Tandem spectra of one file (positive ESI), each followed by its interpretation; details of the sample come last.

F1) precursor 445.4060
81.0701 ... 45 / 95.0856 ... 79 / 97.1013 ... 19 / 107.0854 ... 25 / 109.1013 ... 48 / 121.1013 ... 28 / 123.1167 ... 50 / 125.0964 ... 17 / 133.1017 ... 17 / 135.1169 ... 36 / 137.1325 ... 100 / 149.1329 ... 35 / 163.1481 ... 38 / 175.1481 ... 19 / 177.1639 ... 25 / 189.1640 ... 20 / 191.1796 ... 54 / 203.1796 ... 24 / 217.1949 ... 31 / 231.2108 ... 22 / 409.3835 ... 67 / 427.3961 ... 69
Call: Composition C30H53O2+; not identified further. Likely class: Prenol lipids. (p = 1.00). Retention time: 8.4 min.
Annotated peaks: 81.0701: C6H9+ | 95.0856: C7H11+ | 97.1013: C7H13+ | 107.0854: C8H11+ | 109.1013: C8H13+ | 121.1013: C9H13+ | 123.1167: C9H15+ | 125.0964: C8H13O+ | 133.1017: C10H13+ | 135.1169: C10H15+ | 137.1325: C10H17+ | 149.1329: C11H17+ | 163.1481: C12H19+ | 175.1481: C13H19+ | 177.1639: C13H21+ | 189.1640: C14H21+ | 191.1796: C14H23+ | 203.1796: C15H23+ | 217.1949: C16H25+ | 231.2108: C17H27+ | 409.3835: C30H49+ loss of 2 H2O

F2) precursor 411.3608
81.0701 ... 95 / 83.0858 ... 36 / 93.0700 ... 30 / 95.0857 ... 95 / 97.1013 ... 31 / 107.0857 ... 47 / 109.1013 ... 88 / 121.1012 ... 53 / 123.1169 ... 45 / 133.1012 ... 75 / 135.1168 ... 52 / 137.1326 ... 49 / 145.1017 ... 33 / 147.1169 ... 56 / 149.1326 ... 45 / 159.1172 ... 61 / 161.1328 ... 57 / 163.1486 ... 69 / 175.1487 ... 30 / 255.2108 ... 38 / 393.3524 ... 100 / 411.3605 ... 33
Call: Composition C29H47O+; not identified further. Likely class: Steroids and steroid derivatives. (p = 1.00). Retention time: 8.0 min.
Annotated peaks: 81.0701: C6H9+ | 83.0858: C6H11+ | 93.0700: C7H9+ | 95.0857: C7H11+ | 97.1013: C7H13+ | 107.0857: C8H11+ | 109.1013: C8H13+ | 121.1012: C9H13+ | 123.1169: C9H15+ | 133.1012: C10H13+ | 135.1168: C10H15+ | 137.1326: C10H17+ | 145.1017: C11H13+ | 147.1169: C11H15+ | 149.1326: C11H17+ | 159.1172: C12H15+ | 161.1328: C12H17+ | 163.1486: C12H19+ | 175.1487: C13H19+ | 255.2108: C19H27+ loss of C10H20O | 393.3524: C29H45+ loss of H2O | 411.3605: C29H47O+ (precursor)

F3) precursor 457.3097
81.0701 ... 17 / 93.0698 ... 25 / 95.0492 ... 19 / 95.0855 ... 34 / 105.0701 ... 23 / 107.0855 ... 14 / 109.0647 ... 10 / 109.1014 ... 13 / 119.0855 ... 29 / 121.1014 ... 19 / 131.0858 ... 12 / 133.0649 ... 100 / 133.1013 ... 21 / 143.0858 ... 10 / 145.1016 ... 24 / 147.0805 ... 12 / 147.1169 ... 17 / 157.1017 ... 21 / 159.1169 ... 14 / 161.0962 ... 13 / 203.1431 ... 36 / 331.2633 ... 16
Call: C32H41O2+; most likely C32H40O2 as [M+H]+. No structure assigned. Likely class: Prenol lipids. (p = 0.92). Retention time: 8.4 min.
Annotated peaks: 81.0701: C6H9+ | 93.0698: C7H9+ | 95.0492: C6H7O+ | 95.0855: C7H11+ | 105.0701: C8H9+ | 107.0855: C8H11+ | 109.0647: C7H9O+ | 109.1014: C8H13+ | 119.0855: C9H11+ | 121.1014: C9H13+ | 131.0858: C10H11+ | 133.0649: C9H9O+ | 133.1013: C10H13+ | 143.0858: C11H11+ | 145.1016: C11H13+ | 147.0805: C10H11O+ | 147.1169: C11H15+ | 157.1017: C12H13+ | 159.1169: C12H15+ | 161.0962: C11H13O+ | 203.1431: C14H19O+ | 331.2633: C22H35O2+ loss of C10H6
Ranked candidates for C32H40O2 [M+H]+: CC(C=CC=C(C)C=CC=O)=CC=CC=C(C)C=CC=C(C)C=CC1=C(C)C(=O)CCC1(C)C (in silico): 0.21 | not listed: 0.79

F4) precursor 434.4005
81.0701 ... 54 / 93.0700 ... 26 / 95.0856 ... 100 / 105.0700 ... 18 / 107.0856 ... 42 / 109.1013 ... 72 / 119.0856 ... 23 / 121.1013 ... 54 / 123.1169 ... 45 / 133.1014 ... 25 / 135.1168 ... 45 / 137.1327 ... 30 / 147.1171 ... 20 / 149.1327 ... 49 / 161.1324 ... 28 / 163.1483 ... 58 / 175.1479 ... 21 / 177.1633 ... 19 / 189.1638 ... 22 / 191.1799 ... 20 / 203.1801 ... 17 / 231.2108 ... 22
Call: Tentative composition C28H52NO2+. (p = 0.63). Retention time: 8.1 min.
Annotated peaks: 81.0701: C6H9+ | 93.0700: C7H9+ | 95.0856: C7H11+ | 105.0700: C8H9+ | 107.0856: C8H11+ | 109.1013: C8H13+ | 119.0856: C9H11+ | 121.1013: C9H13+ | 123.1169: C9H15+ | 133.1014: C10H13+ | 135.1168: C10H15+ | 137.1327: C10H17+ | 147.1171: C11H15+ | 149.1327: C11H17+ | 161.1324: C12H17+ | 163.1483: C12H19+ | 175.1479: C13H19+ | 177.1633: C13H21+ | 189.1638: C14H21+ | 191.1799: C14H23+ | 203.1801: C15H23+ | 231.2108: C17H27+

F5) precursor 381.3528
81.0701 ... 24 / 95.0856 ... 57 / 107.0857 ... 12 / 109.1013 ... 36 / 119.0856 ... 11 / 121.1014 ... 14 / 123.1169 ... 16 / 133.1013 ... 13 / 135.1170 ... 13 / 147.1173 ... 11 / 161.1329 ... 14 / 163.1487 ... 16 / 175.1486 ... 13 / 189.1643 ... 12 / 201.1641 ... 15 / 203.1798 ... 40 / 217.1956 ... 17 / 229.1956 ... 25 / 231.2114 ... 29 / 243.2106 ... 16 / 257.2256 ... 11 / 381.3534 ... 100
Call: Composition C28H45+; not identified further. Likely class: Steroids and steroid derivatives. (p = 0.98). Retention time: 8.1 min.
Annotated peaks: 81.0701: C6H9+ | 95.0856: C7H11+ | 107.0857: C8H11+ | 109.1013: C8H13+ | 119.0856: C9H11+ | 121.1014: C9H13+ | 123.1169: C9H15+ | 133.1013: C10H13+ | 135.1170: C10H15+ | 147.1173: C11H15+ | 161.1329: C12H17+ | 163.1487: C12H19+ | 175.1486: C13H19+ | 189.1643: C14H21+ loss of C14H24 | 201.1641: C15H21+ loss of C13H24 | 203.1798: C15H23+ loss of C13H22 | 217.1956: C16H25+ loss of C12H20 | 229.1956: C17H25+ loss of C11H20 | 231.2114: C17H27+ loss of C11H18 | 243.2106: C18H27+ loss of C10H18 | 381.3534: C28H45+ (precursor)

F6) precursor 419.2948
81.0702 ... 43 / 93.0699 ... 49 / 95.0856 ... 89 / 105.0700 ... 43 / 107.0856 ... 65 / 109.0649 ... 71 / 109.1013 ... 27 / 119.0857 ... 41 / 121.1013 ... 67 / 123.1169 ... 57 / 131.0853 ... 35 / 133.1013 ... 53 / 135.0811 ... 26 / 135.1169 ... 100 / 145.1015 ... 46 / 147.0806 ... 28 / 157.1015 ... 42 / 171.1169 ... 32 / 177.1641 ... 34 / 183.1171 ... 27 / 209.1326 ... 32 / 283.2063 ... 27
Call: Composition C29H39O2+; not identified further. (p = 0.96). Retention time: 7.6 min.
Annotated peaks: 81.0702: C6H9+ | 93.0699: C7H9+ | 95.0856: C7H11+ | 105.0700: C8H9+ | 107.0856: C8H11+ | 109.0649: C7H9O+ | 109.1013: C8H13+ | 119.0857: C9H11+ | 121.1013: C9H13+ | 123.1169: C9H15+ | 131.0853: C10H11+ | 133.1013: C10H13+ | 135.0811: C9H11O+ | 135.1169: C10H15+ | 145.1015: C11H13+ | 147.0806: C10H11O+ | 157.1015: C12H13+ | 171.1169: C13H15+ | 177.1641: C13H21+ | 183.1171: C14H15+ | 209.1326: C16H17+ | 283.2063: C20H27O+ loss of C9H12O

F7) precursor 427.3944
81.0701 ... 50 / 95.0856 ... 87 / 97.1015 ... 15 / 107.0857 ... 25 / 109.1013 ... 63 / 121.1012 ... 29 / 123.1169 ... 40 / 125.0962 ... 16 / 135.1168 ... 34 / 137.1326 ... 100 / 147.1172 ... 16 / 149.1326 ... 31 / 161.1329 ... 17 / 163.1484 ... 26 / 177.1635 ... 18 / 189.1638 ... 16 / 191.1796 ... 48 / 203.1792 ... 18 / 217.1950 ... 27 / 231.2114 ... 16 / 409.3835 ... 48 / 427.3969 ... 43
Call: Composition C30H51O+; not identified further. Likely class: Prenol lipids. (p = 1.00). Retention time: 8.4 min.
Annotated peaks: 81.0701: C6H9+ | 95.0856: C7H11+ | 97.1015: C7H13+ | 107.0857: C8H11+ | 109.1013: C8H13+ | 121.1012: C9H13+ | 123.1169: C9H15+ | 125.0962: C8H13O+ | 135.1168: C10H15+ | 137.1326: C10H17+ | 147.1172: C11H15+ | 149.1326: C11H17+ | 161.1329: C12H17+ | 163.1484: C12H19+ | 177.1635: C13H21+ | 189.1638: C14H21+ | 191.1796: C14H23+ | 203.1792: C15H23+ | 217.1950: C16H25+ | 231.2114: C17H27+ loss of C13H24O | 409.3835: C30H49+ loss of H2O | 427.3969: C30H51O+ (precursor)

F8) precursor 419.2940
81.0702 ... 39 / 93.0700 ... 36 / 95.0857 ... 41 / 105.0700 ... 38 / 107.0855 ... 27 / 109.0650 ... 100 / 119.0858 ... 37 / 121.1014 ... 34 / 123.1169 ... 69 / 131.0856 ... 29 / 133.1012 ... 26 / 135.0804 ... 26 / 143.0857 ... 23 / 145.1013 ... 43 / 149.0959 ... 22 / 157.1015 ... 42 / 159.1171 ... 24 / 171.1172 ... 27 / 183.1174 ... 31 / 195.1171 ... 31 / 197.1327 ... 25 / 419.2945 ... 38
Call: Composition C29H39O2+; not identified further. (p = 0.96). Retention time: 8.1 min.
Annotated peaks: 81.0702: C6H9+ | 93.0700: C7H9+ | 95.0857: C7H11+ | 105.0700: C8H9+ | 107.0855: C8H11+ | 109.0650: C7H9O+ | 119.0858: C9H11+ | 121.1014: C9H13+ | 123.1169: C9H15+ | 131.0856: C10H11+ | 133.1012: C10H13+ | 135.0804: C9H11O+ | 143.0857: C11H11+ | 145.1013: C11H13+ | 149.0959: C10H13O+ | 157.1015: C12H13+ | 159.1171: C12H15+ | 171.1172: C13H15+ | 183.1174: C14H15+ | 195.1171: C15H15+ | 197.1327: C15H17+ | 419.2945: C29H39O2+ (precursor)

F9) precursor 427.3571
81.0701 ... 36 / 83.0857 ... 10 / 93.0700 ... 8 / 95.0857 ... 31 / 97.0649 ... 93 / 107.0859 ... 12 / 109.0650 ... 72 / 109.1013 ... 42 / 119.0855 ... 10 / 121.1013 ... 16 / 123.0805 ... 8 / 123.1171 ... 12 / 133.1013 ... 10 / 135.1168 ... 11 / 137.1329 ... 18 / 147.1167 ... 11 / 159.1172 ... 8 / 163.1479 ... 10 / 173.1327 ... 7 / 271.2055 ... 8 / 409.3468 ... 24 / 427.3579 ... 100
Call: C29H47O2+; most likely C29H46O2 as [M+H]+. No structure assigned. Likely class: Steroids and steroid derivatives. (p = 0.97). Retention time: 8.0 min.
Annotated peaks: 81.0701: C6H9+ | 83.0857: C6H11+ | 93.0700: C7H9+ | 95.0857: C7H11+ | 97.0649: C6H9O+ | 107.0859: C8H11+ | 109.0650: C7H9O+ | 109.1013: C8H13+ | 119.0855: C9H11+ | 121.1013: C9H13+ | 123.0805: C8H11O+ | 123.1171: C9H15+ | 133.1013: C10H13+ | 135.1168: C10H15+ | 137.1329: C10H17+ | 147.1167: C11H15+ | 159.1172: C12H15+ | 163.1479: C12H19+ | 173.1327: C13H17+ | 271.2055: C19H27O+ loss of C10H20O | 409.3468: C29H45O+ loss of H2O | 427.3579: C29H47O2+ (precursor)
Ranked candidates for C29H46O2 [M+H]+: CCC(C=CC(C)C1CCC2C3CCC4=CC(=O)CCC4(C)C3CCC12C)C(C)CO: 0.07 | C=CC(O)(CCC(C)C1CCC2C3CCC4=CC(=O)CCC4(C)C3CCC12C)C(C)C: 0.04 | not listed: 0.89

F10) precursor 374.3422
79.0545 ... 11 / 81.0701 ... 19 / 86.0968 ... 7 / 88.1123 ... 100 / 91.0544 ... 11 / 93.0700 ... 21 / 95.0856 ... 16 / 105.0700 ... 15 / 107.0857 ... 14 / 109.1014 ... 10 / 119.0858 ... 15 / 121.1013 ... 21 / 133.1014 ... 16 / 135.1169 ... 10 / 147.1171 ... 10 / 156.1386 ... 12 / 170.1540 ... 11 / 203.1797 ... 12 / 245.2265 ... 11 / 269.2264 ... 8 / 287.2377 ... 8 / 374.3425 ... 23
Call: C25H44NO+; most likely C25H43NO as [M+H]+. No structure assigned. Likely class: Fatty Acyls. (p = 0.95). Retention time: 8.0 min.
Annotated peaks: 79.0545: C6H7+ | 81.0701: C6H9+ | 86.0968: C5H12N+ | 88.1123: C5H14N+ | 91.0544: C7H7+ | 93.0700: C7H9+ | 95.0856: C7H11+ | 105.0700: C8H9+ | 107.0857: C8H11+ | 109.1014: C8H13+ | 119.0858: C9H11+ | 121.1013: C9H13+ | 133.1014: C10H13+ | 135.1169: C10H15+ | 147.1171: C11H15+ | 156.1386: C9H18NO+ | 170.1540: C10H20NO+ | 203.1797: C15H23+ loss of C10H21NO | 245.2265: C18H29+ loss of C7H15NO | 287.2377: C20H31O+ loss of C5H13N | 374.3425: C25H44NO+ (precursor)
Ranked candidates for C25H43NO [M+H]+: CCCCC=CCC=CCC=CCC=CCCCCC(=O)NCCCCC (in silico): 0.17 | not listed: 0.83

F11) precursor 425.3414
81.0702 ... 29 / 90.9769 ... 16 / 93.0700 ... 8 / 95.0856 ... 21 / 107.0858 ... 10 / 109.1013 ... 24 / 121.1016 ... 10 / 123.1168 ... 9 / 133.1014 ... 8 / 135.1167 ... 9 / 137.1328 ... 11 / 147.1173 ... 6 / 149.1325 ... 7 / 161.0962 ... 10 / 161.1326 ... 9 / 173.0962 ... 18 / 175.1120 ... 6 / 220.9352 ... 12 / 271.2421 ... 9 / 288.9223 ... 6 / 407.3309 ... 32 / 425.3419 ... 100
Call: Composition C29H45O2+; not identified further. (p = 0.99). Retention time: 7.7 min.
Annotated peaks: 81.0702: C6H9+ | 93.0700: C7H9+ | 95.0856: C7H11+ | 107.0858: C8H11+ | 109.1013: C8H13+ | 121.1016: C9H13+ | 123.1168: C9H15+ | 133.1014: C10H13+ | 135.1167: C10H15+ | 137.1328: C10H17+ | 147.1173: C11H15+ | 149.1325: C11H17+ | 161.0962: C11H13O+ | 161.1326: C12H17+ | 173.0962: C12H13O+ | 175.1120: C12H15O+ | 271.2421: C20H31+ loss of C9H14O2 | 407.3309: C29H43O+ loss of H2O | 425.3419: C29H45O2+ (precursor)

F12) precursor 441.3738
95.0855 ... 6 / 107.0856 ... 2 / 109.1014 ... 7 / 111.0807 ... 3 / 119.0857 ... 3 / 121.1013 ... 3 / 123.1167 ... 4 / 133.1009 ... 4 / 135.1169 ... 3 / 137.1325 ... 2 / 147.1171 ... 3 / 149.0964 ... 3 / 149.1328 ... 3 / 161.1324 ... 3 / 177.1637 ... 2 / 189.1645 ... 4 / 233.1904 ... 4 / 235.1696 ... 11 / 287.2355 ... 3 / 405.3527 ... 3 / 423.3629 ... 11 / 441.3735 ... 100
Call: Formula C30H48O2, ion [M+H]+. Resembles 11-oxo-alpha-amyrin (CC1CCC2(C)CCC3(C)C(=CC(=O)C4C5(C)CCC(O)C(C)(C)C5CCC43C)C2C1C) but not peak for peak; possibly an isomer. Class: Lipids and lipid-like molecules > Prenol lipids. Retention time: 8.4 min.
Annotated peaks: 95.0855: C7H11+ | 107.0856: C8H11+ | 109.1014: C8H13+ | 119.0857: C9H11+ | 121.1013: C9H13+ | 123.1167: C9H15+ | 133.1009: C10H13+ | 135.1169: C10H15+ | 137.1325: C10H17+ | 147.1171: C11H15+ | 149.0964: C10H13O+ | 149.1328: C11H17+ | 161.1324: C12H17+ | 177.1637: C13H21+ | 189.1645: C14H21+ | 233.1904: C16H25O+ | 235.1696: C15H23O2+ | 423.3629: C30H47O+ loss of H2O | 441.3735: C30H49O2+ (precursor)

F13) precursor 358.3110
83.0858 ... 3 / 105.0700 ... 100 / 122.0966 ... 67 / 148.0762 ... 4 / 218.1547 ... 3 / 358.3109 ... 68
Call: C24H40NO+; most likely C24H39NO as [M+H]+. No structure assigned. (p = 0.97). Retention time: 7.6 min.
Annotated peaks: 105.0700: C8H9+ | 122.0966: C8H12N+ | 358.3109: C24H40NO+ (precursor)

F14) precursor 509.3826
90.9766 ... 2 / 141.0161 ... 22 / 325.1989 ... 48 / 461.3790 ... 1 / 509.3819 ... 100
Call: Composition C28H54NaO6+; not identified further. Likely class: Fatty Acyls. (p = 0.91). Retention time: 8.1 min.
Annotated peaks: 141.0161: C4H6NaO4+ | 325.1989: C16H30NaO5+ loss of C12H24O | 509.3819: C28H54NaO6+ (precursor)
Ranked candidates for C28H54O6 [M+Na]+: bis[3-(2-methoxyethyl)nonyl] butanedioate, CCCCCCC(CCOC)CCOC(=O)CCC(=O)OCCC(CCCCCC)CCOC: 0.24 | not listed: 0.76

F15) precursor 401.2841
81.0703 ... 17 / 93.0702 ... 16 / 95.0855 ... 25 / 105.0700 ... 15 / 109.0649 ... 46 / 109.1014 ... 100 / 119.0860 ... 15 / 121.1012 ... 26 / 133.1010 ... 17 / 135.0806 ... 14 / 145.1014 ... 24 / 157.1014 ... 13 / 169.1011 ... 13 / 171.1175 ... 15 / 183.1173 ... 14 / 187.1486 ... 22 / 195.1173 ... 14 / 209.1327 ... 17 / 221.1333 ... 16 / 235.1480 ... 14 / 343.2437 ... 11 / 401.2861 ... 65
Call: Composition C29H37O+; not identified further. This ion alone may not settle the call. (p = 0.92). Retention time: 7.9 min.
Annotated peaks: 81.0703: C6H9+ | 93.0702: C7H9+ | 95.0855: C7H11+ | 105.0700: C8H9+ | 109.0649: C7H9O+ | 109.1014: C8H13+ | 119.0860: C9H11+ | 121.1012: C9H13+ | 133.1010: C10H13+ | 135.0806: C9H11O+ | 145.1014: C11H13+ | 157.1014: C12H13+ | 169.1011: C13H13+ | 171.1175: C13H15+ | 183.1173: C14H15+ | 187.1486: C14H19+ | 195.1173: C15H15+ | 209.1327: C16H17+ loss of C13H20O | 221.1333: C17H17+ loss of C12H20O | 235.1480: C18H19+ loss of C11H18O | 343.2437: C26H31+ loss of C3H6O | 401.2861: C29H37O+ (precursor)

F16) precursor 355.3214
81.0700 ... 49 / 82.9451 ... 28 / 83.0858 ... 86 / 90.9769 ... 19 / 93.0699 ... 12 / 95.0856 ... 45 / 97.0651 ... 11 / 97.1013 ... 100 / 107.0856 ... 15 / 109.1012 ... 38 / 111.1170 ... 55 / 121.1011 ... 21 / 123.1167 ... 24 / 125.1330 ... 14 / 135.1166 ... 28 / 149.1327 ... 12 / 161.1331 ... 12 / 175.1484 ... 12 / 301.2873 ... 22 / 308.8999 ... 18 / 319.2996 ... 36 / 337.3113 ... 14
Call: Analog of Lactobacillic acid (CCCCCCC1CC1CCCCCCCCCC(=O)O); mass difference +58.0419, +C3H6O. Ion C22H43O3+, neutral C22H42O3. The link is tentative. Retention time: 8.1 min.
Annotated peaks: 81.0700: C6H9+ | 83.0858: C6H11+ | 93.0699: C7H9+ | 95.0856: C7H11+ | 97.0651: C6H9O+ | 97.1013: C7H13+ | 107.0856: C8H11+ | 109.1012: C8H13+ | 111.1170: C8H15+ | 121.1011: C9H13+ | 123.1167: C9H15+ | 125.1330: C9H17+ | 135.1166: C10H15+ | 149.1327: C11H17+ | 319.2996: C22H39O+ loss of 2 H2O | 337.3113: C22H41O2+ loss of H2O

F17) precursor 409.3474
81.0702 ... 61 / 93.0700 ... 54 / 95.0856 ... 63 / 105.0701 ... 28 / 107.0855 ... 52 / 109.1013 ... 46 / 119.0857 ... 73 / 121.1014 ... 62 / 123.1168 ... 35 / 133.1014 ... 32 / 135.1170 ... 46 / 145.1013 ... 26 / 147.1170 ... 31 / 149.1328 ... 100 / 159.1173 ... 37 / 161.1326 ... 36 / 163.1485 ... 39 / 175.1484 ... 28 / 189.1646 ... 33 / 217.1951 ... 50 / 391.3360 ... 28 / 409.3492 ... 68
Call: Composition C29H45O+; not identified further. (p = 1.00). Retention time: 7.6 min.
Annotated peaks: 81.0702: C6H9+ | 93.0700: C7H9+ | 95.0856: C7H11+ | 105.0701: C8H9+ | 107.0855: C8H11+ | 109.1013: C8H13+ | 119.0857: C9H11+ | 121.1014: C9H13+ | 123.1168: C9H15+ | 133.1014: C10H13+ | 135.1170: C10H15+ | 145.1013: C11H13+ | 147.1170: C11H15+ | 149.1328: C11H17+ | 159.1173: C12H15+ | 161.1326: C12H17+ | 163.1485: C12H19+ | 175.1484: C13H19+ | 189.1646: C14H21+ | 217.1951: C16H25+ loss of C13H20O | 391.3360: C29H43+ loss of H2O | 409.3492: C29H45O+ (precursor)

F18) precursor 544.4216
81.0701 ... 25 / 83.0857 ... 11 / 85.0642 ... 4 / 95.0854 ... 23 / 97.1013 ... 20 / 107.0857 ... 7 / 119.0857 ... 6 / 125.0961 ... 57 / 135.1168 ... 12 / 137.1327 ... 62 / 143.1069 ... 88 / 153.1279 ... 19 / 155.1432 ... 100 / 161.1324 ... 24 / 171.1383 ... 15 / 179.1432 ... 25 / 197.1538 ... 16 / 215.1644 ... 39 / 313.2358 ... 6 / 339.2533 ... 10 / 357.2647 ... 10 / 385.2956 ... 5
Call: C30H58NO7+; most likely C30H54O7 as [M+NH4]+. No structure assigned. (p = 0.92). Retention time: 7.7 min.
Annotated peaks: 81.0701: C6H9+ | 83.0857: C6H11+ | 85.0642: C5H9O+ | 95.0854: C7H11+ | 97.1013: C7H13+ | 107.0857: C8H11+ | 119.0857: C9H11+ | 125.0961: C8H13O+ | 135.1168: C10H15+ | 137.1327: C10H17+ | 143.1069: C8H15O2+ | 153.1279: C10H17O+ | 155.1432: C10H19O+ | 161.1324: C12H17+ | 171.1383: C10H19O2+ | 179.1432: C12H19O+ | 197.1538: C12H21O2+ | 215.1644: C12H23O3+ | 339.2533: C20H35O4+ | 357.2647: C20H37O5+ loss of C10H21NO2 | 385.2956: C22H41O5+ loss of C8H17NO2

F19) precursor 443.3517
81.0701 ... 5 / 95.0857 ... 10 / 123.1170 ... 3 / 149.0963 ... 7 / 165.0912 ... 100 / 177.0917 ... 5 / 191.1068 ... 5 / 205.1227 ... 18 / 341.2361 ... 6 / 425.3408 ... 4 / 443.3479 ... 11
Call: Composition C29H47O3+; not identified further. Likely class: Prenol lipids. (p = 1.00). Retention time: 7.9 min.
Annotated peaks: 81.0701: C6H9+ | 95.0857: C7H11+ | 149.0963: C10H13O+ | 165.0912: C10H13O2+ | 177.0917: C11H13O2+ | 191.1068: C12H15O2+ | 205.1227: C13H17O2+ | 443.3479: C29H47O3+ (precursor)

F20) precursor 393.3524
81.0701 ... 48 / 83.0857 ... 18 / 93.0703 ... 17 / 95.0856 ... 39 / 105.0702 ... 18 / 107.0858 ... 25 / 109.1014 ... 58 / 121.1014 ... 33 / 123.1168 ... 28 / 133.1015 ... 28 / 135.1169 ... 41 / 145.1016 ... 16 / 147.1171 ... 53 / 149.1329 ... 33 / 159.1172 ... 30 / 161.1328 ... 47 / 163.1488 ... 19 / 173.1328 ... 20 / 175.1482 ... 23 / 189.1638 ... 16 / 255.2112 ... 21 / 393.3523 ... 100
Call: Tentative composition C29H45+. (p = 0.86). Retention time: 8.0 min.
Annotated peaks: 81.0701: C6H9+ | 83.0857: C6H11+ | 93.0703: C7H9+ | 95.0856: C7H11+ | 105.0702: C8H9+ | 107.0858: C8H11+ | 109.1014: C8H13+ | 121.1014: C9H13+ | 123.1168: C9H15+ | 133.1015: C10H13+ | 135.1169: C10H15+ | 145.1016: C11H13+ | 147.1171: C11H15+ | 149.1329: C11H17+ | 159.1172: C12H15+ | 161.1328: C12H17+ | 163.1488: C12H19+ | 173.1328: C13H17+ | 175.1482: C13H19+ | 189.1638: C14H21+ | 255.2112: C19H27+ loss of C10H18 | 393.3523: C29H45+ (precursor)

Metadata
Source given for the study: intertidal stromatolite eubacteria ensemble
Instrument: Q Exactive
Study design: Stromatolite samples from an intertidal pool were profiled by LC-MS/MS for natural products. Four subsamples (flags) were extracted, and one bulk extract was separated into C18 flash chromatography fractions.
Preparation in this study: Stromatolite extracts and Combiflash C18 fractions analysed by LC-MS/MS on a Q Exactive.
Run details: setting: intertidal pool
Data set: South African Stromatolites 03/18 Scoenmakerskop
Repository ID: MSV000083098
